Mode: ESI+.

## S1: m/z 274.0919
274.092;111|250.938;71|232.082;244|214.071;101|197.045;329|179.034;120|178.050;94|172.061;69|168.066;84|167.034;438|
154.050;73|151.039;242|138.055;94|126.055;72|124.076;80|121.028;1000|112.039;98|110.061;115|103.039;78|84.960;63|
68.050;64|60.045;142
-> The ion is C11H16NO7+. RT = 14 s.
Peaks:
- 274.092: C11H16NO7+ precursor
- 232.082: C9H14NO6+
- 214.071: C9H12NO5+
- 197.045: C9H9O5+
- 179.034: C9H7O4+
- 178.050: C9H8NO3+
- 172.061: C7H10NO4+
- 168.066: C8H10NO3+
- 167.034: C8H7O4+
- 154.050: C7H8NO3+
- 151.039: C8H7O3+
- 138.055: C7H8NO2+
- 126.055: C6H8NO2+
- 124.076: C7H10NO+
- 121.028: C7H5O2+
- 112.039: C5H6NO2+
- 110.061: C6H8NO+
- 103.039: C4H7O3+
- 68.050: C4H6N+
- 60.045: C2H6NO+

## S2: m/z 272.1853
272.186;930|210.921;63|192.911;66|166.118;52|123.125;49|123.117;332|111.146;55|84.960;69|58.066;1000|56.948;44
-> C14H26NO4+; most likely C14H25NO4 as [M+H]+. No structure assigned. RT = 131 s.
Peaks:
- 272.186: C14H26NO4+ precursor
- 123.117: C9H15+
- 58.066: C3H8N+
Chance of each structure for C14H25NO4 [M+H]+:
- COC(=O)CCC(=O)OC1CC(C)(C)NC(C)(C)C1, p=30%
- CC1(C)CC(OC(=O)CCCC(=O)O)CC(C)(C)N1, p=28%
- CC(CC(=O)OC1CC(C)(C)NC(C)(C)C1)C(=O)O, p=4%
- not listed, p=38%

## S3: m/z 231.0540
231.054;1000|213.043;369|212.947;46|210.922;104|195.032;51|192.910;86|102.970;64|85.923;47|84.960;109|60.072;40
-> No confident match or formula. RT = 162 s

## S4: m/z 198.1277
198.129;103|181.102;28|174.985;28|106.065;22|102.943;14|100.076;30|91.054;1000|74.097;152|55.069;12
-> The ion is C14H16N+. Likely class: Benzene and substituted derivatives. RT = 165 s.
Peaks:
- 198.129: C14H16N+ precursor
- 91.054: C7H7+

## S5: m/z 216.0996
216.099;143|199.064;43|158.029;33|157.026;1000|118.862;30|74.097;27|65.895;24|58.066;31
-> The ion is C11H15NNaO2+. This ion alone may not settle the call. RT = 166 s.
Peaks:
- 216.099: C11H15NNaO2+ precursor
- 157.026: C8H6NaO2+

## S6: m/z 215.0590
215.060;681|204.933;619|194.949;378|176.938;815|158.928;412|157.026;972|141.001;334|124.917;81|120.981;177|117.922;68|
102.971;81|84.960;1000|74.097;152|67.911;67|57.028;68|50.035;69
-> Unassigned. RT = 168 s

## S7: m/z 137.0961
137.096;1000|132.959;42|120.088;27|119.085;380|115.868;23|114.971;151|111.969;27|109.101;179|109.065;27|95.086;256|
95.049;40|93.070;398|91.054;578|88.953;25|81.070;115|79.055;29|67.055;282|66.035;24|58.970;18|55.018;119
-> The ion is C9H13O+. RT = 181 s.
Peaks:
- 137.096: C9H13O+ precursor
- 119.085: C9H11+
- 109.101: C8H13+
- 109.065: C7H9O+
- 95.086: C7H11+
- 95.049: C6H7O+
- 93.070: C7H9+
- 91.054: C7H7+
- 81.070: C6H9+
- 79.055: C6H7+
- 67.055: C5H7+
- 55.018: C3H3O+

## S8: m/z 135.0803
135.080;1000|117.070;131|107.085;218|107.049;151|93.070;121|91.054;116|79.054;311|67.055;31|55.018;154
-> The ion is C9H11O+. RT = 195 s.
Peaks:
- 135.080: C9H11O+ precursor
- 117.070: C9H9+
- 107.085: C8H11+
- 107.049: C7H7O+
- 93.070: C7H9+
- 91.054: C7H7+
- 79.054: C6H7+
- 67.055: C5H7+
- 55.018: C3H3O+
Chance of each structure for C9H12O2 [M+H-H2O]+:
- 3a-hydroxy-5,6,7,7a-tetrahydro-4H-inden-1-one, O=C1C=CC2(O)CCCCC12, p=5%
- 7-hydroxy-3a,4,5,6,7,7a-hexahydroinden-1-one, O=C1C=CC2CCCC(O)C12, p=3%
- 3-(cyclohexen-1-yl)prop-2-enoic acid, O=C(O)C=CC1=CCCCC1, p=3%
- not listed, p=89%

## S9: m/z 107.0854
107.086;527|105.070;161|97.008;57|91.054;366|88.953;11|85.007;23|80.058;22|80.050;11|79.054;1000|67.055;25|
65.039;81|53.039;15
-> The ion is C8H11+. Co-elutes with S8, which gives this ion as a fragment: possibly formed in the source. RT = 195 s.
Peaks:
- 107.086: C8H11+ precursor
- 91.054: C7H7+
- 79.054: C6H7+
- 65.039: C5H5+

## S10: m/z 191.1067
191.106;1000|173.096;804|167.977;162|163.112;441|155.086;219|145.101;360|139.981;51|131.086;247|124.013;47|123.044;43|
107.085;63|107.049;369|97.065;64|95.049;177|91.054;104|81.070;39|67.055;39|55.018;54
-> The ion is C12H15O2+. RT = 200 s.
Peaks:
- 191.106: C12H15O2+ precursor
- 173.096: C12H13O+
- 163.112: C11H15O+
- 155.086: C12H11+
- 145.101: C11H13+
- 131.086: C10H11+
- 123.044: C7H7O2+
- 107.085: C8H11+
- 107.049: C7H7O+
- 97.065: C6H9O+
- 95.049: C6H7O+
- 91.054: C7H7+
- 81.070: C6H9+
- 67.055: C5H7+
- 55.018: C3H3O+

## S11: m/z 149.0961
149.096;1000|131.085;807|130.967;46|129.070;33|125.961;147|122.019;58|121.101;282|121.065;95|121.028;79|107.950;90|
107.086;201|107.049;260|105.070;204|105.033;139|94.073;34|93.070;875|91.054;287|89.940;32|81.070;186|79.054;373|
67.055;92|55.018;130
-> The ion is C10H13O+. RT = 204 s.
Peaks:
- 149.096: C10H13O+ precursor
- 131.085: C10H11+
- 121.101: C9H13+
- 121.065: C8H9O+
- 107.086: C8H11+
- 107.049: C7H7O+
- 105.070: C8H9+
- 105.033: C7H5O+
- 93.070: C7H9+
- 91.054: C7H7+
- 81.070: C6H9+
- 79.054: C6H7+
- 67.055: C5H7+
- 55.018: C3H3O+

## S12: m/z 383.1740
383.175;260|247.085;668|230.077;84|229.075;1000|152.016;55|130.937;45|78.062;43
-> No annotation. RT = 208 s

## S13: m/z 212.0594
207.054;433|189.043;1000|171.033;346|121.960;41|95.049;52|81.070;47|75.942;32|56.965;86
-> Not annotated. RT = 223 s

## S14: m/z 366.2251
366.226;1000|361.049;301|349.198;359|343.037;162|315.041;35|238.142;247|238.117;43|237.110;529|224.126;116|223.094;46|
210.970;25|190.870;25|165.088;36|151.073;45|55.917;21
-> No annotation. RT = 223 s

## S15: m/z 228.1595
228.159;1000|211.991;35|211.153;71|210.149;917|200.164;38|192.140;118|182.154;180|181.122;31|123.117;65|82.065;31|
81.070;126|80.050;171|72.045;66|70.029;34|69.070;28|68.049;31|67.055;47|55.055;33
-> The ion is C12H22NO3+. RT = 240 s.
Peaks:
- 228.159: C12H22NO3+ precursor
- 210.149: C12H20NO2+
- 200.164: C11H22NO2+
- 182.154: C11H20NO+
- 123.117: C9H15+
- 81.070: C6H9+
- 80.050: C5H6N+
- 72.045: C3H6NO+
- 67.055: C5H7+

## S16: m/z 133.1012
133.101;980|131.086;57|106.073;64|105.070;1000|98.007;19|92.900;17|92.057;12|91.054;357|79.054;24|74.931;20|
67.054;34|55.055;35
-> The ion is C10H13+. RT = 240 s.
Peaks:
- 133.101: C10H13+ precursor
- 105.070: C8H9+
- 91.054: C7H7+

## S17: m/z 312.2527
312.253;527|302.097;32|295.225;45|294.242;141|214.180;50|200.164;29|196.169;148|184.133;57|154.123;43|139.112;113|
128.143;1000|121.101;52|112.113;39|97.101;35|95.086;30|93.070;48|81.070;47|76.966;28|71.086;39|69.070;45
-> The ion is C18H34NO3+. RT = 244 s.
Peaks:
- 312.253: C18H34NO3+ precursor
- 294.242: C18H32NO2+
- 214.180: C12H24NO2+
- 196.169: C12H22NO+
- 184.133: C10H18NO2+
- 154.123: C9H16NO+
- 139.112: C9H15O+
- 128.143: C8H18N+
- 121.101: C9H13+
- 93.070: C7H9+
- 81.070: C6H9+
- 69.070: C5H9+

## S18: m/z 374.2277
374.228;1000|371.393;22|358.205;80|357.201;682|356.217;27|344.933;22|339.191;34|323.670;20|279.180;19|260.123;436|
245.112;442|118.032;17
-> Level 4: C17H31N3O6 | [M+H]+. RT = 245 s.
Peaks:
- 374.228: C17H32N3O6+ precursor
- 357.201: C17H29N2O6+
- 339.191: C17H27N2O5+
- 260.123: C10H18N3O5+
- 245.112: C10H17N2O5+

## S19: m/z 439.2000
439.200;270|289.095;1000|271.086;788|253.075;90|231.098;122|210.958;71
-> Unassigned. RT = 246 s

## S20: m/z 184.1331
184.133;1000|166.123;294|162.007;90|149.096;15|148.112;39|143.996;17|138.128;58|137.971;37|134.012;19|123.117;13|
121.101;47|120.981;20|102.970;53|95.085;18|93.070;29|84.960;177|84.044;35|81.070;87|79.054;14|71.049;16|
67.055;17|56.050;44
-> The ion is C10H18NO2+. RT = 248 s.
Peaks:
- 184.133: C10H18NO2+ precursor
- 166.123: C10H16NO+
- 149.096: C10H13O+
- 148.112: C10H14N+
- 138.128: C9H16N+
- 123.117: C9H15+
- 121.101: C9H13+
- 95.085: C7H11+
- 93.070: C7H9+
- 84.044: C4H6NO+
- 81.070: C6H9+
- 79.054: C6H7+
- 71.049: C4H7O+
- 67.055: C5H7+
- 56.050: C3H6N+

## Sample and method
Mass spectrometer: Q Exactive
This injection: method: C18 reverse phase, positive ESI, Q Exactive; run type: standard
Project: ONR Primary Bile acids
